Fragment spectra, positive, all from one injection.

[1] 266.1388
136.076 1.00 (C8H10NO+), 182.081 0.83 (C9H12NO3+), 165.055 0.55 (C9H9O3+), 123.044 0.08 (C7H7O2+), 121.076 0.07, 119.049 0.06 (C8H7O+), 147.044 0.06 (C9H7O2+), 85.065 0.05 (C5H9O+)
ID: The ion is C14H20NO4+. (p = 1.00). Eluted at 152 s.

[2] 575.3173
575.317 1.00 (C26H44N6NaO7+ precursor), 462.233 0.42 (C20H33N5NaO6+), 365.180 0.12, 235.106 0.05 (C10H16N2NaO3+), 348.190 0.04 (C16H27N3NaO4+), 445.207 0.04 (C20H30N4NaO6+), 558.290 0.04 (C26H41N5NaO7+), 268.127 0.04 (C10H19N3NaO4+),
222.122 0.03 (C9H17N3NaO2+), 138.052 0.02 (C5H9NNaO2+), 461.249 0.02
ID: Likely formula C26H44N6O7 ([M+Na]+, ion C26H44N6NaO7+). (p = 0.97). Eluted at 151 s.
Chance of each structure for C26H44N6O7 [M+Na]+: CCC(C)C(NC(=O)C(N)CC(N)=O)C(=O)N1CCCC1C(=O)N1CCCC1C(=O)NC(CC(C)C)C(=O)O: 0.43; CCC(C)C(NC(=O)C1CCCN1C(=O)C1CCCN1C(=O)C(NC(=O)C(N)CC(N)=O)C(C)CC)C(=O)O (in silico): 0.03; not listed: 0.54

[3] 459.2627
360.192 1.00 (C19H26N3O4+), 263.139 0.96 (C14H19N2O3+), 169.134 0.67 (C9H17N2O+), 197.129 0.61 (C10H17N2O2+), 126.055 0.20 (C6H8NO2+), 98.060 0.14 (C5H8NO+), 362.169 0.08, 86.096 0.07 (C5H12N+),
116.071 0.05 (C5H10NO2+), 195.113 0.04 (C10H15N2O2+), 166.086 0.04 (C9H12NO2+), 213.123 0.04 (C10H17N2O3+)
ID: Likely formula C24H34N4O5 ([M+H]+, ion C24H35N4O5+). (p = 0.99). Eluted at 149 s.
Chance of each structure for C24H34N4O5 [M+H]+: CC(C)C(N)C(=O)N1CCCC1C(=O)N1CCCC1C(=O)NC(Cc1ccccc1)C(=O)O (in silico): 0.21; not listed: 0.79

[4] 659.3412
344.182 1.00 (C15H26N3O6+), 227.103 0.69 (C10H15N2O4+), 199.108 0.49 (C9H15N2O3+), 141.102 0.48 (C7H13N2O+), 169.097 0.48 (C8H13N2O2+), 120.081 0.42 (C8H10N+), 659.341 0.37 (C32H47N6O9+ precursor), 229.119 0.28 (C10H17N2O4+),
491.251 0.19 (C24H35N4O7+), 217.134 0.15 (C13H17N2O+), 316.166 0.10 (C17H22N3O3+), 245.132 0.09 (C19H17+), 183.113 0.08 (C9H15N2O2+), 247.129 0.08 (C10H19N2O5+), 298.156 0.07 (C17H20N3O2+), 326.171 0.06 (C15H24N3O5+),
374.172 0.04 (C19H24N3O5+)
ID: Likely formula C32H46N6O9 ([M+H]+, ion C32H47N6O9+). (p = 0.99). Eluted at 158 s.
Chance of each structure for C32H46N6O9 [M+H]+: CC(N)C(=O)N1CCCC1C(=O)NC(Cc1ccccc1)C(=O)N1CCCC1C(=O)NC(CCC(=O)O)C(=O)NC(C(=O)O)C(C)C (in silico): 0.23; not listed: 0.77

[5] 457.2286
197.092 1.00 (C9H13N2O3+), 102.055 0.69 (C4H8NO2+), 86.097 0.27 (C5H12N+), 127.087 0.24 (C6H11N2O+), 84.045 0.16 (C4H6NO+), 326.135 0.15 (C14H20N3O6+), 132.102 0.12 (C6H14NO2+), 155.081 0.10 (C7H11N2O2+),
298.140 0.07 (C13H20N3O5+), 243.134 0.07 (C11H19N2O4+), 197.129 0.04 (C10H17N2O2+)
ID: Likely formula C20H32N4O8 ([M+H]+, ion C20H33N4O8+). (p = 0.91). Eluted at 144 s.

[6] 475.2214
229.155 1.00 (C11H21N2O3+), 171.077 0.14 (C7H11N2O3+), 185.092 0.11 (C8H13N2O3+), 219.080 0.06, 183.150 0.04 (C10H19N2O+)
ID: The ion is C20H35N4O7S+. (p = 1.00). Eluted at 138 s.

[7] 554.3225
326.208 1.00 (C16H28N3O4+), 229.155 0.65 (C11H21N2O3+), 327.211 0.12, 126.055 0.05 (C6H8NO2+), 201.124 0.05 (C9H17N2O3+), 230.158 0.04
ID: Likely formula C26H43N5O8 ([M+H]+, ion C26H44N5O8+). Likely class: Polypeptides. (p = 0.92). Eluted at 153 s.
Chance of each structure for C26H43N5O8 [M+H]+: CCC(C)C(NC(=O)C1CCCN1C(=O)C1CCCN1C(=O)C(NC(=O)C(N)CC(=O)O)C(C)CC)C(=O)O (in silico): 0.08; CCC(C)C(NC(=O)C(N)CC(=O)O)C(=O)N1CCCC1C(=O)N1CCCC1C(=O)NC(CC(C)C)C(=O)O (in silico): 0.03; not listed: 0.89

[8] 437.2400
116.071 1.00 (C5H10NO2+), 86.097 0.56 (C5H12N+), 229.155 0.29 (C11H21N2O3+), 181.097 0.11 (C9H13N2O2+), 209.092 0.07 (C10H13N2O3+)
ID: Likely formula C21H32N4O6 ([M+H]+, ion C21H33N4O6+). (p = 0.98). Eluted at 140 s.
Chance of each structure for C21H32N4O6 [M+H]+: CC(C)CC(NC(=O)C1CCCN1C(=O)C1CCC(=O)N1)C(=O)N1CCCC1C(=O)O (in silico): 0.16; CCC(C)C(NC(=O)C1CCCN1C(=O)C1CCC(=O)N1)C(=O)N1CCCC1C(=O)O (in silico): 0.04; not listed: 0.80

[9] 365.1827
110.071 1.00 (C5H8N3+), 222.124 0.61 (C11H16N3O2+), 250.119 0.36 (C12H16N3O3+), 365.183 0.28 (C17H25N4O5+ precursor), 268.129 0.25 (C12H18N3O4+), 116.071 0.22 (C5H10NO2+)
ID: Likely formula C17H24N4O5 ([M+H]+, ion C17H25N4O5+). Likely class: Carboxylic acids and derivatives. (p = 0.94). Eluted at 142 s.

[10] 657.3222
657.322 1.00 (C30H46N6NaO9+ precursor), 556.275 0.23, 595.322 0.14 (C29H44N6NaO6+), 459.222 0.10, 639.311 0.04 (C30H44N6NaO8+), 274.152 0.03, 362.169 0.03, 613.295 0.03 (C28H42N6NaO8+),
316.163 0.02, 510.269 0.02, 336.154 0.02 (C14H23N3NaO5+), 387.238 0.01, 344.159 0.01 (C16H23N3NaO4+), 441.211 0.01
ID: Likely formula C30H46N6O9 ([M+Na]+, ion C30H46N6NaO9+). (p = 1.00). Eluted at 138 s.
Chance of each structure for C30H46N6O9 [M+Na]+: CC(C)CC(NC(=O)C1CCCN1C(=O)C1CCC(=O)N1)C(=O)N1CCCC1C(=O)N1CCCC1C(=O)NC(C(=O)O)C(C)O (in silico): 0.13; CCC(C)C(NC(=O)C1CCCN1C(=O)C1CCC(=O)N1)C(=O)N1CCCC1C(=O)N1CCCC1C(=O)NC(C(=O)O)C(C)O (in silico): 0.07; not listed: 0.80

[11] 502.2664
387.203 1.00 (C20H27N4O4+), 129.102 0.81 (C6H13N2O+), 116.071 0.74 (C5H10NO2+), 120.081 0.61 (C8H10N+), 263.139 0.53 (C14H19N2O3+), 369.193 0.53 (C20H25N4O3+), 240.134 0.52 (C11H18N3O3+), 222.124 0.47 (C11H16N3O2+),
84.081 0.40 (C5H10N+), 502.269 0.30 (C25H36N5O6+ precursor), 359.208 0.21 (C19H27N4O3+), 231.149 0.16 (C14H19N2O+), 304.166 0.15 (C16H22N3O3+), 241.134 0.10 (C15H17N2O+), 139.087 0.10 (C7H11N2O+), 258.161 0.07 (C15H20N3O+),
186.127 0.05 (C13H16N+), 198.091 0.04 (C13H12NO+)
ID: Likely formula C25H35N5O6 ([M+H]+, ion C25H36N5O6+). (p = 0.94). Eluted at 140 s.
Chance of each structure for C25H35N5O6 [M+H]+: NCCCCC(NC(=O)C1CCC(=O)N1)C(=O)NC(Cc1ccccc1)C(=O)N1CCCC1C(=O)O (in silico): 0.20; not listed: 0.80

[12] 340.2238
197.165 1.00 (C11H21N2O+), 169.170 0.87 (C10H21N2+), 116.071 0.77 (C5H10NO2+), 225.160 0.58 (C12H21N2O2+), 98.097 0.48 (C6H12N+), 86.097 0.37 (C5H12N+), 84.081 0.30 (C5H10N+), 128.071 0.17 (C6H10NO2+),
100.112 0.13 (C6H14N+), 323.161 0.11, 181.097 0.09 (C9H13N2O2+), 241.155 0.06 (C12H21N2O3+), 120.081 0.06 (C8H10N+)
ID: Likely formula C17H29N3O4 ([M+H]+, ion C17H30N3O4+). (p = 0.95). Eluted at 155 s.

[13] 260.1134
130.050 1.00 (C5H8NO3+), 196.097 0.84 (C10H14NO3+), 214.108 0.63 (C10H16NO4+), 168.102 0.60 (C9H14NO2+), 100.039 0.42 (C4H6NO2+), 86.097 0.40 (C5H12N+), 128.034 0.34 (C5H6NO3+), 84.045 0.25 (C4H6NO+),
101.024 0.22 (C4H5O3+), 102.055 0.20 (C4H8NO2+), 85.065 0.15 (C5H9O+), 242.102 0.13 (C11H16NO5+), 148.060 0.08 (C5H10NO4+)
ID: Likely formula C11H17NO6 ([M+H]+, ion C11H18NO6+). (p = 0.99). Eluted at 154 s.
Chance of each structure for C11H17NO6 [M+H]+: CC(C)CC(NC(=O)C(=O)CCC(=O)O)C(=O)O (in silico): 0.07; CCC(C)C(NC(=O)C(=O)CCC(=O)O)C(=O)O (in silico): 0.04; not listed: 0.89

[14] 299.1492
135.081 1.00 (C9H11O+), 107.086 0.49 (C8H11+), 129.055 0.47 (C6H9O3+), 140.071 0.35, 111.044 0.28 (C6H7O2+), 83.049 0.24 (C5H7O+), 147.066 0.21 (C6H11O4+), 85.029 0.20 (C4H5O2+),
168.066 0.17, 116.071 0.13, 165.076 0.12 (C6H13O5+), 87.044 0.09 (C4H7O2+), 230.042 0.08, 229.038 0.07, 103.039 0.07 (C4H7O3+), 211.027 0.07,
99.044 0.07 (C5H7O2+), 86.097 0.06, 212.032 0.06, 119.086 0.06 (C9H11+), 253.155 0.06, 235.047 0.05, 154.086 0.04
ID: Likely formula C15H22O6 ([M+H]+, ion C15H23O6+). (p = 0.94). Eluted at 156 s.
Chance of each structure for C15H22O6 [M+H]+: Cc1ccc(C2OCC(O)C(C(O)C(O)CO)O2)cc1C: 0.08; Cc1ccc(C2OC(CO)C(O)C(C(O)CO)O2)cc1C: 0.08; Cc1ccc(C2OCC(O)C(C(O)C(O)CO)O2)c(C)c1: 0.06; not listed: 0.78

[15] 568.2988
169.134 1.00 (C9H17N2O+), 197.129 0.33 (C10H17N2O2+), 328.224 0.30 (C16H30N3O4+), 338.135 0.21 (C15H20N3O6+), 409.210 0.16 (C19H29N4O6+), 437.203 0.10 (C20H29N4O7+), 84.045 0.05 (C4H6NO+), 241.082 0.05 (C10H13N2O5+),
227.103 0.05 (C10H15N2O4+), 231.171 0.04 (C11H23N2O3+)
ID: Likely formula C26H41N5O9 ([M+H]+, ion C26H42N5O9+). (p = 0.98). Eluted at 152 s.
Chance of each structure for C26H41N5O9 [M+H]+: CC(C)CC(NC(=O)C(NC(=O)C1CCCN1C(=O)C(CCC(=O)O)NC(=O)C1CCC(=O)N1)C(C)C)C(=O)O (in silico): 0.08; CCC(C)C(NC(=O)C(NC(=O)C1CCCN1C(=O)C(CCC(=O)O)NC(=O)C1CCC(=O)N1)C(C)C)C(=O)O (in silico): 0.03; not listed: 0.89

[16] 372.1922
201.139 1.00 (C13H17N2+), 132.081 0.92 (C9H10N+), 257.129 0.58 (C15H17N2O2+), 128.071 0.51 (C6H10NO2+), 229.134 0.44 (C14H17N2O+), 275.139 0.24 (C15H19N2O3+), 84.081 0.14 (C5H10N+), 372.192 0.13 (C20H26N3O4+ precursor),
100.076 0.04 (C5H10NO+)
ID: Likely formula C20H25N3O4 ([M+H]+, ion C20H26N3O4+). Likely class: Carboxylic acids and derivatives. (p = 0.97). Eluted at 148 s.

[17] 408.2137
120.081 1.00 (C8H10N+), 166.087 0.75 (C9H12NO2+), 197.129 0.43 (C10H17N2O2+), 390.203 0.38 (C20H28N3O5+), 186.092 0.29 (C12H12NO+), 86.097 0.23 (C5H12N+), 132.102 0.14 (C6H14NO2+), 243.134 0.13 (C11H19N2O4+),
84.045 0.12 (C4H6NO+), 129.066 0.11 (C5H9N2O2+), 408.212 0.10 (C20H30N3O6+ precursor), 231.114 0.10 (C13H15N2O2+), 232.097 0.07 (C13H14NO3+), 344.198 0.07 (C19H26N3O3+), 116.071 0.06 (C5H10NO2+), 185.107 0.06 (C12H13N2+),
198.112 0.04 (C10H16NO3+), 165.001 0.04, 372.192 0.04 (C20H26N3O4+), 238.045 0.04 (C9H8N3O5+)
ID: Likely formula C20H29N3O6 ([M+H]+, ion C20H30N3O6+). (p = 1.00). Eluted at 158 s.
Chance of each structure for C20H29N3O6 [M+H]+: CC(C)CC(NC(=O)C(N)CCC(=O)NC(Cc1ccccc1)C(=O)O)C(=O)O (in silico): 0.11; CCC(C)C(NC(=O)C(N)CCC(=O)NC(Cc1ccccc1)C(=O)O)C(=O)O (in silico): 0.03; not listed: 0.86

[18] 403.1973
141.066 1.00 (C6H9N2O2+), 113.071 0.66 (C5H9N2O+), 116.071 0.21 (C5H10NO2+), 288.135 0.12 (C15H18N3O3+), 260.139 0.11 (C14H18N3O2+), 120.081 0.08 (C8H10N+), 229.155 0.07 (C11H21N2O3+), 263.140 0.06 (C14H19N2O3+),
217.134 0.05 (C13H17N2O+)
ID: Likely formula C20H26N4O5 ([M+H]+, ion C20H27N4O5+). (p = 1.00). Eluted at 158 s.
Chance of each structure for C20H26N4O5 [M+H]+: NC(=O)N1CCCC1C(=O)NC(Cc1ccccc1)C(=O)N1CCCC1C(=O)O (in silico): 0.14; CC=C(N)C(=O)NCC(=O)NC(Cc1ccccc1)C(=O)N1CCCC1C(=O)O (in silico): 0.05; not listed: 0.81

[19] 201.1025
159.092 1.00 (C10H11N2+), 132.081 0.20 (C9H10N+), 201.102 0.17 (C12H13N2O+ precursor), 131.974 0.08, 160.076 0.05 (C10H10NO+)
ID: The ion is C12H13N2O+. (p = 0.99). Eluted at 152 s.

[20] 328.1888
86.097 1.00 (C5H12N+), 197.092 0.75 (C9H13N2O3+), 152.071 0.47 (C8H10NO2+), 127.087 0.38 (C6H11N2O+), 132.102 0.14 (C6H14NO2+), 155.082 0.10 (C7H11N2O2+), 169.134 0.09 (C9H17N2O+), 215.140 0.09 (C10H19N2O3+),
116.071 0.08 (C5H10NO2+), 158.097 0.08 (C11H12N+), 197.128 0.07 (C10H17N2O2+), 91.904 0.07, 130.065 0.06 (C9H8N+), 232.860 0.05, 171.076 0.05 (C7H11N2O3+), 200.845 0.04,
88.886 0.04, 174.896 0.04
ID: Likely formula C15H25N3O5 ([M+H]+, ion C15H26N3O5+). (p = 0.93). Eluted at 153 s.
Chance of each structure for C15H25N3O5 [M+H]+: CC(C)CC(NC(=O)CC1N=C(O)C(C(C)C)N=C1O)C(=O)O (in silico): 0.13; not listed: 0.87

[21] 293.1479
293.148 1.00 (C13H22N2NaO4+ precursor), 196.094 0.41 (C8H15NNaO3+), 138.053 0.26 (C5H9NNaO2+), 202.086 0.06 (C12H12NO2+), 86.060 0.06 (C4H8NO+), 120.081 0.06 (C8H10N+), 86.097 0.04 (C5H12N+), 247.121 0.03,
180.064 0.03 (C7H11NNaO3+), 84.081 0.03 (C5H10N+), 230.082 0.03, 129.103 0.03 (C6H13N2O+), 130.066 0.02 (C9H8N+), 247.145 0.02, 166.087 0.02 (C9H12NO2+)
ID: Likely formula C13H22N2O4 ([M+Na]+, ion C13H22N2NaO4+). (p = 0.94). Eluted at 142 s.
Chance of each structure for C13H22N2O4 [M+Na]+: CCC(C)C(NC(C)=O)C(=O)N1CCCC1C(=O)O (in silico): 0.06; CC(=O)NC(CC(C)C)C(=O)N1CCCC1C(=O)O: 0.04; not listed: 0.90

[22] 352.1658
120.081 1.00 (C8H10N+ phenylalanine immonium), 188.071 0.59 (C11H10NO2+ from *C(Cc1c[nH]c2ccccc12)C(=O)O), 205.097 0.36 (C11H13N2O2+ from *NC(Cc1c[nH]c2ccccc12)C(=O)O), 352.166 0.12 (C20H22N3O3+ precursor), 146.060 0.08 (C9H8NO+), 211.028 0.06, 175.087 0.06 (C10H11N2O+), 329.071 0.06,
229.039 0.05, 311.060 0.05
ID: Neutral formula C20H21N3O3 ([M+H]+); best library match H-phe-trp-oh, SMILES OC(=O)C(Cc1c[nH]c2ccccc12)NC(=O)C(N)Cc1ccccc1. Isomers are not excluded. Eluted at 157 s.

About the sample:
Species: Bacillus subtilis
Instrument: Q Exactive
Title: Bacillus-Fungus interaction IV
